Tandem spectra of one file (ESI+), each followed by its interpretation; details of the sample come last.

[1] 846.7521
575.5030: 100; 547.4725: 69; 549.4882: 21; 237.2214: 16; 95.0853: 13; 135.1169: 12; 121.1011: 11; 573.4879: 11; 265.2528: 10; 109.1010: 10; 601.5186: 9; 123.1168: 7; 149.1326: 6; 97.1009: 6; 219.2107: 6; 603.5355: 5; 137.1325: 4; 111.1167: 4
[M+NH4]+ of TG 50:3, C53H96O6 (rule-based lipid annotation). Retention time: 27.1 min.
Annotated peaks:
- 95.0853 C7H11+
- 97.1009 C7H13+
- 109.1010 C8H13+
- 111.1167 C8H15+
- 121.1011 C9H13+
- 123.1168 C9H15+
- 135.1169 C10H15+
- 137.1325 C10H17+
- 149.1326 C11H17+
- 219.2107 C16H27+
- 237.2214 C16H29O+
- 265.2528 C18H33O+
- 547.4725 C35H63O4+
- 549.4882 C35H65O4+
- 573.4879 C37H65O4+
- 575.5030 C37H67O4+
- 601.5186 C39H69O4+
- 603.5355 C39H71O4+

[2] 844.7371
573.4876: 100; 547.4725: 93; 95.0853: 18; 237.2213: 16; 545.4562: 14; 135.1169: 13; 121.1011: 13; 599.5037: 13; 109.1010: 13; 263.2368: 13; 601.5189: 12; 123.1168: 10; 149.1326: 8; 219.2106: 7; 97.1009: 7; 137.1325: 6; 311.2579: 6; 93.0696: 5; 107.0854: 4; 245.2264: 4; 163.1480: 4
Level 3: TG 50:4 | C53H94O6 | [M+NH4]+. Retention time: 26.7 min.
Annotated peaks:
- 93.0696 C7H9+
- 95.0853 C7H11+
- 97.1009 C7H13+
- 107.0854 C8H11+
- 109.1010 C8H13+
- 121.1011 C9H13+
- 123.1168 C9H15+
- 135.1169 C10H15+
- 137.1325 C10H17+
- 149.1326 C11H17+
- 163.1480 C12H19+
- 219.2106 C16H27+
- 237.2213 C16H29O+
- 245.2264 C18H29+
- 263.2368 C18H31O+
- 311.2579 C19H35O3+
- 545.4562 C35H61O4+
- 547.4725 C35H63O4+
- 573.4876 C37H65O4+
- 599.5037 C39H67O4+
- 601.5189 C39H69O4+

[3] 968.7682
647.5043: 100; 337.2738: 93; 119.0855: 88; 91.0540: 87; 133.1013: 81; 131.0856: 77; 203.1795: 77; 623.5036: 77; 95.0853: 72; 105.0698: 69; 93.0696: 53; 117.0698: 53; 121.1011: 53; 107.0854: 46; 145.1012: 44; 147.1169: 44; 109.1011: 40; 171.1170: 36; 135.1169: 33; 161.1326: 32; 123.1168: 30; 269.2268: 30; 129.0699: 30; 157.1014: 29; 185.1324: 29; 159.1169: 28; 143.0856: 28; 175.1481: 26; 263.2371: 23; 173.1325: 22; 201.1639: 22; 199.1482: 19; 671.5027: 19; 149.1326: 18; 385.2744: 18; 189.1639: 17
Lipid: TG 60:12 (C63H98O6, [M+NH4]+). Retention time: 26.3 min.
Annotated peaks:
- 91.0540 C7H7+
- 93.0696 C7H9+
- 95.0853 C7H11+
- 105.0698 C8H9+
- 107.0854 C8H11+
- 109.1011 C8H13+
- 117.0698 C9H9+
- 119.0855 C9H11+
- 121.1011 C9H13+
- 123.1168 C9H15+
- 129.0699 C10H9+
- 131.0856 C10H11+
- 133.1013 C10H13+
- 135.1169 C10H15+
- 143.0856 C11H11+
- 145.1012 C11H13+
- 147.1169 C11H15+
- 149.1326 C11H17+
- 157.1014 C12H13+
- 159.1169 C12H15+
- 161.1326 C12H17+
- 171.1170 C13H15+
- 173.1325 C13H17+
- 175.1481 C13H19+
- 185.1324 C14H17+
- 189.1639 C14H21+
- 199.1482 C15H19+
- 201.1639 C15H21+
- 203.1795 C15H23+
- 263.2371 C18H31O+
- 269.2268 C20H29+
- 337.2738 C21H37O3+
- 385.2744 C25H37O3+
- 623.5036 C41H67O4+
- 647.5043 C43H67O4+
- 671.5027 C45H67O4+

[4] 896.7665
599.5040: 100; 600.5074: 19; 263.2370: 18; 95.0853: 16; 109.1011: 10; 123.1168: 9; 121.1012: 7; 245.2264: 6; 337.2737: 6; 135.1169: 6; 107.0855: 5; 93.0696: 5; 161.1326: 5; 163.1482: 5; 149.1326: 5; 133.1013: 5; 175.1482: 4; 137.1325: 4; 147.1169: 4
triacylglycerol; TG 54:6; C57H98O6; [M+NH4]+. Only the total of carbons and double bonds is known. Retention time: 26.8 min.
Annotated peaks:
- 93.0696 C7H9+
- 95.0853 C7H11+
- 107.0855 C8H11+
- 109.1011 C8H13+
- 121.1012 C9H13+
- 123.1168 C9H15+
- 133.1013 C10H13+
- 135.1169 C10H15+
- 137.1325 C10H17+
- 147.1169 C11H15+
- 149.1326 C11H17+
- 161.1326 C12H17+
- 163.1482 C12H19+
- 175.1482 C13H19+
- 245.2264 C18H29+
- 263.2370 C18H31O+
- 337.2737 C21H37O3+
- 599.5040 C39H67O4+

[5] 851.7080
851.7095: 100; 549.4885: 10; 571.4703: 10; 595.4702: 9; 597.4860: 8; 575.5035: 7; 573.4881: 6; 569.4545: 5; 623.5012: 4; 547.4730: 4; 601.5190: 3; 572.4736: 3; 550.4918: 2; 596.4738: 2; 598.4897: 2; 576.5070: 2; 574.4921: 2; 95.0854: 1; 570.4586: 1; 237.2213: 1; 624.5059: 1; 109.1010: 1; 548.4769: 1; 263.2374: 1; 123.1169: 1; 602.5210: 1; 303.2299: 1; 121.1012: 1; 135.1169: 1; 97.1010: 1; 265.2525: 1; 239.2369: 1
Likely formula C53H96O6 ([M+Na]+, ion C53H96NaO6+). Likely class: Glycerolipids. Retention time: 27.2 min.
Annotated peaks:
- 95.0854 C7H11+
- 97.1010 C7H13+
- 109.1010 C8H13+
- 121.1012 C9H13+
- 123.1169 C9H15+
- 135.1169 C10H15+
- 237.2213 C16H29O+
- 239.2369 C16H31O+
- 263.2374 C18H31O+
- 265.2525 C18H33O+
- 303.2299 C18H32NaO2+
- 547.4730 C35H63O4+
- 549.4885 C35H65O4+
- 573.4881 C37H65O4+
- 575.5035 C37H67O4+
- 595.4702 C37H64NaO4+
- 601.5190 C39H69O4+
- 623.5012 C39H68NaO4+
- 851.7095 precursor

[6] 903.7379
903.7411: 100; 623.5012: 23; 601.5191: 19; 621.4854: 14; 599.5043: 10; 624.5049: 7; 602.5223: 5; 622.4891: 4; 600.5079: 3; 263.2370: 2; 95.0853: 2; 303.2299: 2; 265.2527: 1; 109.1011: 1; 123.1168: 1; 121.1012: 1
Likely formula C57H100O6 ([M+Na]+, ion C57H100NaO6+). Likely class: Glycerolipids. Retention time: 27.3 min.
Annotated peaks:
- 95.0853 C7H11+
- 109.1011 C8H13+
- 121.1012 C9H13+
- 123.1168 C9H15+
- 263.2370 C18H31O+
- 265.2527 C18H33O+
- 303.2299 C18H32NaO2+
- 599.5043 C39H67O4+
- 601.5191 C39H69O4+
- 903.7411 precursor

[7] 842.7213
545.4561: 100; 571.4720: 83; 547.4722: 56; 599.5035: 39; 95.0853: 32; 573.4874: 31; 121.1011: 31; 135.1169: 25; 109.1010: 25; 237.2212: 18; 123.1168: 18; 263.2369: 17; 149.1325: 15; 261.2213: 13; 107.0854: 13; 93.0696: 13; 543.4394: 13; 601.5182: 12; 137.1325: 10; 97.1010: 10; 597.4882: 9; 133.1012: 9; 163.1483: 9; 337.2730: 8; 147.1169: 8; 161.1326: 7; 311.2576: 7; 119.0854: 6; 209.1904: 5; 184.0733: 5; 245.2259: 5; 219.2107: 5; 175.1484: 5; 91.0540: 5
triacylglycerol; TG 50:5; C53H92O6; [M+NH4]+. Sum composition; the individual chains are not resolved. Retention time: 26.2 min.
Annotated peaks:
- 91.0540 C7H7+
- 93.0696 C7H9+
- 95.0853 C7H11+
- 97.1010 C7H13+
- 107.0854 C8H11+
- 109.1010 C8H13+
- 119.0854 C9H11+
- 121.1011 C9H13+
- 123.1168 C9H15+
- 133.1012 C10H13+
- 135.1169 C10H15+
- 137.1325 C10H17+
- 147.1169 C11H15+
- 149.1325 C11H17+
- 161.1326 C12H17+
- 163.1483 C12H19+
- 175.1484 C13H19+
- 209.1904 C14H25O+
- 219.2107 C16H27+
- 237.2212 C16H29O+
- 245.2259 C18H29+
- 261.2213 C18H29O+
- 263.2369 C18H31O+
- 311.2576 C19H35O3+
- 337.2730 C21H37O3+
- 543.4394 C35H59O4+
- 545.4561 C35H61O4+
- 547.4722 C35H63O4+
- 571.4720 C37H63O4+
- 573.4874 C37H65O4+
- 597.4882 C39H65O4+
- 599.5035 C39H67O4+
- 601.5182 C39H69O4+

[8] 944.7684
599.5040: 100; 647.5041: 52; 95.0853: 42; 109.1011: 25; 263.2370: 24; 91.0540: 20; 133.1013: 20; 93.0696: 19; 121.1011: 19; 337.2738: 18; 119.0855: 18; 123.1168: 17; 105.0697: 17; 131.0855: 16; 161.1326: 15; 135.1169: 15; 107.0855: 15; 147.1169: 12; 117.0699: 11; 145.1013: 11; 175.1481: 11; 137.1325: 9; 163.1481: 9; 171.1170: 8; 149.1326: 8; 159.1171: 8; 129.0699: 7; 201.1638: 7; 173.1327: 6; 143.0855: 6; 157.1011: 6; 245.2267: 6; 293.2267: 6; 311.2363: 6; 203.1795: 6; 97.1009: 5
triacylglycerol; TG 58:10; C61H98O6; [M+NH4]+. Retention time: 26.5 min.
Annotated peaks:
- 91.0540 C7H7+
- 93.0696 C7H9+
- 95.0853 C7H11+
- 97.1009 C7H13+
- 105.0697 C8H9+
- 107.0855 C8H11+
- 109.1011 C8H13+
- 117.0699 C9H9+
- 119.0855 C9H11+
- 121.1011 C9H13+
- 123.1168 C9H15+
- 129.0699 C10H9+
- 131.0855 C10H11+
- 133.1013 C10H13+
- 135.1169 C10H15+
- 137.1325 C10H17+
- 143.0855 C11H11+
- 145.1013 C11H13+
- 147.1169 C11H15+
- 149.1326 C11H17+
- 157.1011 C12H13+
- 159.1171 C12H15+
- 161.1326 C12H17+
- 163.1481 C12H19+
- 171.1170 C13H15+
- 173.1327 C13H17+
- 175.1481 C13H19+
- 201.1638 C15H21+
- 203.1795 C15H23+
- 245.2267 C18H29+
- 263.2370 C18H31O+
- 293.2267 C22H29+
- 311.2363 C22H31O+
- 337.2738 C21H37O3+
- 599.5040 C39H67O4+
- 647.5041 C43H67O4+

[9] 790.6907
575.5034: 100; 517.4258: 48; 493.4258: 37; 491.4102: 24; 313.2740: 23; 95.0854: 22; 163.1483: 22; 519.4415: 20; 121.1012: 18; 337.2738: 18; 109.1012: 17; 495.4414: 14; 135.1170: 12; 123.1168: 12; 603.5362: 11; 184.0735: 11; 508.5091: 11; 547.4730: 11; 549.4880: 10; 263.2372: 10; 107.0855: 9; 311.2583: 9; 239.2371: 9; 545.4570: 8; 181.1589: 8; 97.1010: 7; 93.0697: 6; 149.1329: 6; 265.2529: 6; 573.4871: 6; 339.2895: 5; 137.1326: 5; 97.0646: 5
triacylglycerol; TG 46:3; C49H88O6; [M+NH4]+. Retention time: 26.3 min.
Annotated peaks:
- 93.0697 C7H9+
- 95.0854 C7H11+
- 97.0646 C6H9O+
- 97.1010 C7H13+
- 107.0855 C8H11+
- 109.1012 C8H13+
- 121.1012 C9H13+
- 123.1168 C9H15+
- 135.1170 C10H15+
- 137.1326 C10H17+
- 149.1329 C11H17+
- 163.1483 C12H19+
- 181.1589 C12H21O+
- 239.2371 C16H31O+
- 263.2372 C18H31O+
- 265.2529 C18H33O+
- 311.2583 C19H35O3+
- 313.2740 C19H37O3+
- 337.2738 C21H37O3+
- 339.2895 C21H39O3+
- 491.4102 C31H55O4+
- 493.4258 C31H57O4+
- 495.4414 C31H59O4+
- 508.5091 C33H66NO2+
- 517.4258 C33H57O4+
- 519.4415 C33H59O4+
- 545.4570 C35H61O4+
- 547.4730 C35H63O4+
- 549.4880 C35H65O4+
- 573.4871 C37H65O4+
- 575.5034 C37H67O4+
- 603.5362 C39H71O4+

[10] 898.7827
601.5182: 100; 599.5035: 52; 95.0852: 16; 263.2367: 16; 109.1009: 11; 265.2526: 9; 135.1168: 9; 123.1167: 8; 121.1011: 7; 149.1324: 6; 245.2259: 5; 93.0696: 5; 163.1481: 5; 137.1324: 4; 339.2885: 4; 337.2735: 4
Level 3: TG 54:5 | C57H100O6 | [M+NH4]+. Retention time: 27.3 min.
Annotated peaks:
- 93.0696 C7H9+
- 95.0852 C7H11+
- 109.1009 C8H13+
- 121.1011 C9H13+
- 123.1167 C9H15+
- 135.1168 C10H15+
- 137.1324 C10H17+
- 149.1324 C11H17+
- 163.1481 C12H19+
- 245.2259 C18H29+
- 263.2367 C18H31O+
- 265.2526 C18H33O+
- 337.2735 C21H37O3+
- 339.2885 C21H39O3+
- 599.5035 C39H67O4+
- 601.5182 C39H69O4+

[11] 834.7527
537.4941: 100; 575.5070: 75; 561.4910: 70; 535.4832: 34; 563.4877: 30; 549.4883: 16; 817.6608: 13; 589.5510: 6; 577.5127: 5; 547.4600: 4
Lipid: TG 49:2 (C52H96O6, [M+NH4]+). Retention time: 27.5 min.
Annotated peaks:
- 549.4883 C35H65O4+

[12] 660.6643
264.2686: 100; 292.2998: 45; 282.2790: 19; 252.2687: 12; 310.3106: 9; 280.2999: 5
Cer 44:1;O2, C44H87NO3, [M+H-H2O]+; ceramide by its class-specific fragments. Retention time: 26.0 min.
Annotated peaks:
- 252.2687 C17H34N+
- 264.2686 C18H34N+
- 280.2999 C19H38N+
- 282.2790 C18H36NO+
- 292.2998 C20H38N+
- 310.3106 C20H40NO+

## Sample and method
Organism or sample type: Homo sapiens
Mass spectrometer: LTQ Velos ETD
Study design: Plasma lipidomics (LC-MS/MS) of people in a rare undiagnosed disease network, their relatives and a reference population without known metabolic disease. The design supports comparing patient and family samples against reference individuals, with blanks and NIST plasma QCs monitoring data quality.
Method: LC-MS/MS lipidomics positive mode
Clinical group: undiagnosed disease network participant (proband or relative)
Material: blood plasma
Project: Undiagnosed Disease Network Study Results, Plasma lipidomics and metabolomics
